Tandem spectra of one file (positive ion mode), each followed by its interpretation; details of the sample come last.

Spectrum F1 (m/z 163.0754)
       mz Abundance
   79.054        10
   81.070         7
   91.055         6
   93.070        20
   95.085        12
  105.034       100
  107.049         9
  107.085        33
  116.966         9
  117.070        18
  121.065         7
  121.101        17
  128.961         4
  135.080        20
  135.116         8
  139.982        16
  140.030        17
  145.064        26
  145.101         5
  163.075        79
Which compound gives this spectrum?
Ion formula C10H11O2+; adduct and structure open. Elutes at 244 s.

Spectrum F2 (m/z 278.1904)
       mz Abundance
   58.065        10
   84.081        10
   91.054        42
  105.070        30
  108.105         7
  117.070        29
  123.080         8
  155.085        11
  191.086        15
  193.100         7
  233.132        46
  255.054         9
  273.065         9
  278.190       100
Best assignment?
Peaks explained: 233.132 C18H17+, 105.070 C8H9+, 91.054 C7H7+. Ion formula C20H24N+; adduct and structure open. Elutes at 289 s.

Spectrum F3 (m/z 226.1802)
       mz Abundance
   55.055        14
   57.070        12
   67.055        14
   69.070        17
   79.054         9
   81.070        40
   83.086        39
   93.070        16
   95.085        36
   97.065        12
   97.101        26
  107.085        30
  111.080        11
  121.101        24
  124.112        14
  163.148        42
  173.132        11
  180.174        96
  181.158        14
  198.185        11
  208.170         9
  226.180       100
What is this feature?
Fragments: 180.174 C12H22N+, 163.148 C12H19+, 107.085 C8H11+, 95.085 C7H11+, 83.086 C6H11+, 81.070 C6H9+. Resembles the [M+H-H2O]+ spectrum of FA 13:1;O2 (m/z 227.1642); the precursor differs by +HN -O. 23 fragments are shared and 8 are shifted. Ion formula C13H24NO2+. Probably O replaced by NH (such as acid to amide); the site is not known. Treat the relationship as a lead only. Elutes at 259 s.

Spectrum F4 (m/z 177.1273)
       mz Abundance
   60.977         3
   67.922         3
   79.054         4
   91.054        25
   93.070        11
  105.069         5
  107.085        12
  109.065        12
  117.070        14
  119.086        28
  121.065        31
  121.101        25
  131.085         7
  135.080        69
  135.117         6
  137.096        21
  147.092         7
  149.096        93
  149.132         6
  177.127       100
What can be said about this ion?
Fragments: 149.096 C10H13O+, 135.080 C9H11O+. Ion formula C12H17O+; adduct and structure open. Elutes at 273 s.

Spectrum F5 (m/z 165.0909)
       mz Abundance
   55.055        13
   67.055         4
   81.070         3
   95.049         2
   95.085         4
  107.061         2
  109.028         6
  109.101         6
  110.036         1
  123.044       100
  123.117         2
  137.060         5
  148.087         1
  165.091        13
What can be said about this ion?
Ion formula C10H13O2+; adduct and structure open. Elutes at 284 s.

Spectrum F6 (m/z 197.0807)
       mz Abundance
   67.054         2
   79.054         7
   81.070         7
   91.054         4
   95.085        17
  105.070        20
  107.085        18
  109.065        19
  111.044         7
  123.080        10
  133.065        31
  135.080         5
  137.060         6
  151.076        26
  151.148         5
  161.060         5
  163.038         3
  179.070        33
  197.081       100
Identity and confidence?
Peaks explained: 179.070 C10H11O3+, 151.076 C9H11O2+, 133.065 C9H9O+. Ion C10H13O4+, likely [M+H]+ of C10H12O4; structure open. Elutes at 274 s.
Ranked candidates for C10H12O4 [M+H]+: Cantharidin, CC12C(=O)OC(=O)C1(C)C1CCC2O1, p=0.08 | 6-methyl-3,9-dioxatricyclo[5.3.1.04,11]undecane-2,10-dione, CC1CC2OC(=O)C3C(=O)OCC1C23, p=0.05 | not listed, p=0.87

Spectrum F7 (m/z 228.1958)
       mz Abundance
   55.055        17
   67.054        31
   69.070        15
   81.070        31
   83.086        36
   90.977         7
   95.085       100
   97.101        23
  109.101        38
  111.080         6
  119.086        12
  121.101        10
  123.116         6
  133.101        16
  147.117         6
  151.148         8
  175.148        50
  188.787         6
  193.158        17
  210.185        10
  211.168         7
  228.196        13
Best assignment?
Fragment formulas: 175.148 C13H19+, 109.101 C8H13+, 95.085 C7H11+. Ion formula C13H26NO2+; adduct and structure open. Elutes at 276 s.

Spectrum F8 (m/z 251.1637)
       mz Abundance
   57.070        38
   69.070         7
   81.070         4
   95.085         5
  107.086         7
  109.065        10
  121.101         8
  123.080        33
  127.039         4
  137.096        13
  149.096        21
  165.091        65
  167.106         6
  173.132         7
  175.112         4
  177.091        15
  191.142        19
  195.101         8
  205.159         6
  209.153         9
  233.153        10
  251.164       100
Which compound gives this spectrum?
Ion formula C15H23O3+; adduct and structure open. Elutes at 297 s.

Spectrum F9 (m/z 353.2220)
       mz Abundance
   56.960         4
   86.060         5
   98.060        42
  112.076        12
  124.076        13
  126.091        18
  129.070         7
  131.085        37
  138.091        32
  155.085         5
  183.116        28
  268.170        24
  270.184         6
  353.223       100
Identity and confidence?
Ion formula C22H29N2O2+; adduct and structure open. Elutes at 268 s.

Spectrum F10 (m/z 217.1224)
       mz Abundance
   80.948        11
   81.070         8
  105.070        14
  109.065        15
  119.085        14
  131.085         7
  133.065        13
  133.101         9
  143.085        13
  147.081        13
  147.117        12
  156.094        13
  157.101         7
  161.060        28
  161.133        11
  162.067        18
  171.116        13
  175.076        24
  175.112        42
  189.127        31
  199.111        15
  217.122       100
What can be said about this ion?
Ion formula C14H17O2+; adduct and structure open. Elutes at 246 s.

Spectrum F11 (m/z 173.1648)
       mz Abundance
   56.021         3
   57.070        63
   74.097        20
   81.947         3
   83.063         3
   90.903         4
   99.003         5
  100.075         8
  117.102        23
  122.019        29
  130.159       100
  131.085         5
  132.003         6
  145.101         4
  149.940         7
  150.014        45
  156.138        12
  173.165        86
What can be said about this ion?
Ion C9H21N2O+, likely [M+H]+ of C9H20N2O; structure open. Elutes at 254 s.
Ranked candidates for C9H20N2O [M+H]+: 1,1-dibutylurea, CCCCN(CCCC)C(N)=O, p=0.10 | not listed, p=0.90

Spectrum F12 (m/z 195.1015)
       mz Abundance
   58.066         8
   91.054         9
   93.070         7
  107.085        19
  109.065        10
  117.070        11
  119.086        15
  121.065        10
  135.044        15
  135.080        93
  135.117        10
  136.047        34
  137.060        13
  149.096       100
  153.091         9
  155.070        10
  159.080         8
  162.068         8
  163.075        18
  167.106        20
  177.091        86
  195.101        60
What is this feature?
Ion C11H15O3+, likely [M+H]+ of C11H14O3; structure open. Elutes at 270 s.

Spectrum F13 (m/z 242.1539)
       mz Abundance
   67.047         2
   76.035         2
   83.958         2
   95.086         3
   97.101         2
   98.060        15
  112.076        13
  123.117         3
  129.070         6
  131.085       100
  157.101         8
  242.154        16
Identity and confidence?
Ion formula C16H20NO+; adduct and structure open. Elutes at 292 s.

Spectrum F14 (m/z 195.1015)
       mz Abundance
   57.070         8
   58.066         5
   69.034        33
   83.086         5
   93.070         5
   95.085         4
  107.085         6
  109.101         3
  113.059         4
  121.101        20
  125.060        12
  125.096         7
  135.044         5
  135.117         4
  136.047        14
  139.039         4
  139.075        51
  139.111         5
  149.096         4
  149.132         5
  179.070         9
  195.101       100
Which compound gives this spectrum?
Fragments: 139.075 C8H11O2+, 69.034 C4H5O+. Ion formula C11H15O3+; adduct and structure open. Elutes at 298 s.

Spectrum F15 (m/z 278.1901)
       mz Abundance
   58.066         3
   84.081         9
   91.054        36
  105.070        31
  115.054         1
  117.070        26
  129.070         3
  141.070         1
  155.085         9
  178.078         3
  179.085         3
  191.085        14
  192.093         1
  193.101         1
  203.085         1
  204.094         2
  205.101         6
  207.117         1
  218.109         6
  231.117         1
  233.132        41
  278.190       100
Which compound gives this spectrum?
Assigned ions: 233.132 C18H17+, 191.085 C15H11+, 117.070 C9H9+, 105.070 C8H9+, 91.054 C7H7+, 84.081 C5H10N+. Neutral formula C20H23N ([M+H]+); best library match Amitriptyline, SMILES c1cccc2c1CCc1ccccc1C2=CCCN(C)C. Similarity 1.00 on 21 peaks. Elutes at 266 s.

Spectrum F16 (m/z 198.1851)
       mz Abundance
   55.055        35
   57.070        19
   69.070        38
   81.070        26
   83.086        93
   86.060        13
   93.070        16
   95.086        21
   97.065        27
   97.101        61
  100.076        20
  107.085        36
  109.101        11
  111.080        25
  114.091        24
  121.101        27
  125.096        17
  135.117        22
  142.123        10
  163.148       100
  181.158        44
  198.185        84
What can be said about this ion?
Ion formula C12H24NO+; adduct and structure open. Elutes at 262 s.

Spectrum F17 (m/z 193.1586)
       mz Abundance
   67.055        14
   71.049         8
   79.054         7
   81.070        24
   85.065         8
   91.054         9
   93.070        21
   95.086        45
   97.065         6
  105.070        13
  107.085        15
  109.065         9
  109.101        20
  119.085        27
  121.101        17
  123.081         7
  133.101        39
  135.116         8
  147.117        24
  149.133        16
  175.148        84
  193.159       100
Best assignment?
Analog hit: 12-Hydroxy lauric acid | O=C(O)CCCCCCCCCCCO | [M+H-2H2O]+ | delta +12.0000 | +C. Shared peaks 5, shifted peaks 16. Ion formula C13H21O+. The formula is firmer than the structure. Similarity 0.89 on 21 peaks. Elutes at 280 s.

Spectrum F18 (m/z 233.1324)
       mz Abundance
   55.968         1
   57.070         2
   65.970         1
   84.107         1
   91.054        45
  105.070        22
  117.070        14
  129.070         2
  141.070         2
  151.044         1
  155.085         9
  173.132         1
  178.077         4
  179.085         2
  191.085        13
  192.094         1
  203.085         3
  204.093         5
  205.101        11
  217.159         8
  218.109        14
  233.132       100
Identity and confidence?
Ion formula C18H17+; adduct and structure open. Elutes at 266 s.

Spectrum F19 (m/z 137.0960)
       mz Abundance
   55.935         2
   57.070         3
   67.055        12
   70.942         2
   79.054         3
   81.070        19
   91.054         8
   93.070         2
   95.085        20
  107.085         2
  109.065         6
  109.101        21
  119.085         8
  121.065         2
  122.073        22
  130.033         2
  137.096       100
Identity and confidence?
Ion formula C9H13O+; adduct and structure open. Elutes at 287 s.

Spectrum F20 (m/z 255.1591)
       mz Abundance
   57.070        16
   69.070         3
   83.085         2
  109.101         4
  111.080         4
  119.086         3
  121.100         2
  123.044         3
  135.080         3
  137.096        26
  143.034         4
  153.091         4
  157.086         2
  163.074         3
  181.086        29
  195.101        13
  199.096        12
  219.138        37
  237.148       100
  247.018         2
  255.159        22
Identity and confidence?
Ion C14H23O4+, likely [M+H]+ of C14H22O4; structure open. Elutes at 258 s.
Ranked candidates for C14H22O4 [M+H]+: CC(C)CCC(=O)C1=C(O)C(CC(C)C)OC1=O, p=0.11 | CC(C)CCC1OC(=O)C(C(=O)CC(C)C)=C1O, p=0.10 | not listed, p=0.79

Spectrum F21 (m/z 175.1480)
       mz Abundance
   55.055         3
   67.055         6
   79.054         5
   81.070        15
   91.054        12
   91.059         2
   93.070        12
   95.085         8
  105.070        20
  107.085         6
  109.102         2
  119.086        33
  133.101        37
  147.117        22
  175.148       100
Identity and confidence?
Ion formula C13H19+; adduct and structure open. May be an in-source fragment. Elutes at 280 s.

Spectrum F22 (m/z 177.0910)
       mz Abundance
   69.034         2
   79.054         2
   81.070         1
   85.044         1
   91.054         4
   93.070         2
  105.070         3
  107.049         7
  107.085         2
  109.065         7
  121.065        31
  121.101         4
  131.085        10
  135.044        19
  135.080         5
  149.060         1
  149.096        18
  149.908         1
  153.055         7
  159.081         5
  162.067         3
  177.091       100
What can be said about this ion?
Ion formula C11H13O2+; adduct and structure open. Elutes at 243 s.

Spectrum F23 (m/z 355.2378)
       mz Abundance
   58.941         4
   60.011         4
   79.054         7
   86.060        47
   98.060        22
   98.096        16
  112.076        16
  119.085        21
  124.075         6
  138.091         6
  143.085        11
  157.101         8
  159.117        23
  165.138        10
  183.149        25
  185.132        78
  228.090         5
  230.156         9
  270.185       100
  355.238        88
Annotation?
Ion formula probably C22H31N2O2+. Elutes at 288 s.

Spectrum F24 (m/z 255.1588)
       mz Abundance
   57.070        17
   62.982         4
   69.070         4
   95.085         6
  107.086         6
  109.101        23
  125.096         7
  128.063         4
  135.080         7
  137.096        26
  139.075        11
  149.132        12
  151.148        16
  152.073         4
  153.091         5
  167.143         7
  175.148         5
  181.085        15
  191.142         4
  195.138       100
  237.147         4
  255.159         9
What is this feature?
Ion C14H23O4+, likely [M+H]+ of C14H22O4; structure open. Elutes at 286 s.

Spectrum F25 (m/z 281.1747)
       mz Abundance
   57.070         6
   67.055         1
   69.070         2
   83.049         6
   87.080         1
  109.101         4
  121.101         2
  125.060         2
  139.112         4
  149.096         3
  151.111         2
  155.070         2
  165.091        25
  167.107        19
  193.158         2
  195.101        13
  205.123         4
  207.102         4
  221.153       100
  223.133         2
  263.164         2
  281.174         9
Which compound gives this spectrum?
Ion C16H25O4+, likely [M+H]+ of C16H24O4; structure open. Elutes at 296 s.

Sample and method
Source given for the study: environmental samples
Acquired on: Q Exactive
Study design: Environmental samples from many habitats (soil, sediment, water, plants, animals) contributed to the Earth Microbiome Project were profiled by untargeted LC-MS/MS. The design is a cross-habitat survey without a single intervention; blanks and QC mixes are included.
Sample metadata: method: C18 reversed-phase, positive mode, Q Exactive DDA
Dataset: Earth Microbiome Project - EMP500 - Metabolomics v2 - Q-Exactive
